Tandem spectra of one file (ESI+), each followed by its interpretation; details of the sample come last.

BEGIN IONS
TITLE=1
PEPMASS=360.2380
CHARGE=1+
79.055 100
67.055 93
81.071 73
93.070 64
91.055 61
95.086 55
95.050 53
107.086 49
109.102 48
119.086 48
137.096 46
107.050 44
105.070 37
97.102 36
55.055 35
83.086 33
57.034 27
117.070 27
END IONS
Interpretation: C18H34NO6+; most likely C18H30O6 as [M+NH4]+. No structure assigned. (p = 0.97). It comes off at 2.7 min.
Peak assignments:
- 55.055 = C4H7+
- 57.034 = C3H5O+
- 67.055 = C5H7+
- 79.055 = C6H7+
- 81.071 = C6H9+
- 83.086 = C6H11+
- 91.055 = C7H7+
- 93.070 = C7H9+
- 95.050 = C6H7O+
- 95.086 = C7H11+
- 97.102 = C7H13+
- 105.070 = C8H9+
- 107.050 = C7H7O+
- 107.086 = C8H11+
- 109.102 = C8H13+
- 117.070 = C9H9+
- 119.086 = C9H11+
- 137.096 = C9H13O+

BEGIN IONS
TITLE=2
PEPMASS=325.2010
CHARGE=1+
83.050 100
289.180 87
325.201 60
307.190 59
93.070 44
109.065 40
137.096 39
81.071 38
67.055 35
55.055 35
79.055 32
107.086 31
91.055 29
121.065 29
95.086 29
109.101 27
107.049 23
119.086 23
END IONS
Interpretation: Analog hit: FA 18:2;O3 | [M+H-H2O]+ | delta +13.9793 | +O -H2. Ion formula C18H29O5+. The link is tentative. It comes off at 2.7 min.
Peak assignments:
- 55.055 = C4H7+
- 67.055 = C5H7+
- 79.055 = C6H7+
- 81.071 = C6H9+
- 83.050 = C5H7O+
- 91.055 = C7H7+
- 93.070 = C7H9+
- 95.086 = C7H11+
- 107.049 = C7H7O+
- 107.086 = C8H11+
- 109.065 = C7H9O+
- 109.101 = C8H13+
- 119.086 = C9H11+
- 121.065 = C8H9O+
- 137.096 = C9H13O+
- 289.180 = C18H25O3+ loss of 2 H2O
- 307.190 = C18H27O4+ loss of H2O
- 325.201 = C18H29O5+ precursor

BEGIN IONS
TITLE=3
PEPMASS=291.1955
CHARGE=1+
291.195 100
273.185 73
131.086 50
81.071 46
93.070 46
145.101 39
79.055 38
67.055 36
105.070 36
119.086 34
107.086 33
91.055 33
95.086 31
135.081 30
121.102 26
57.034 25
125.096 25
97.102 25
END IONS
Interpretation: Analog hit: FA 18:4;O | [M+H]+ | delta -2.0157 | -H2. Ion C18H27O3+, neutral C18H26O3. Reads as two fewer hydrogens (one more ring or double bond). The scaffold is a hypothesis. It comes off at 2.7 min.
Peak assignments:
- 67.055 = C5H7+
- 79.055 = C6H7+
- 81.071 = C6H9+
- 91.055 = C7H7+
- 93.070 = C7H9+
- 95.086 = C7H11+
- 97.102 = C7H13+
- 105.070 = C8H9+
- 107.086 = C8H11+
- 119.086 = C9H11+
- 121.102 = C9H13+
- 125.096 = C8H13O+
- 131.086 = C10H11+
- 135.081 = C9H11O+
- 145.101 = C11H13+
- 273.185 = C18H25O2+ loss of H2O
- 291.195 = C18H27O3+ precursor

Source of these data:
Species: Limonia acidissima
Mass spectrometer: Q Exactive
Sample: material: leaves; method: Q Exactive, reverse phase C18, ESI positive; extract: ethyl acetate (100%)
Dataset: sdiv ecometabolomics toydataset
Tags: ecometabolomics
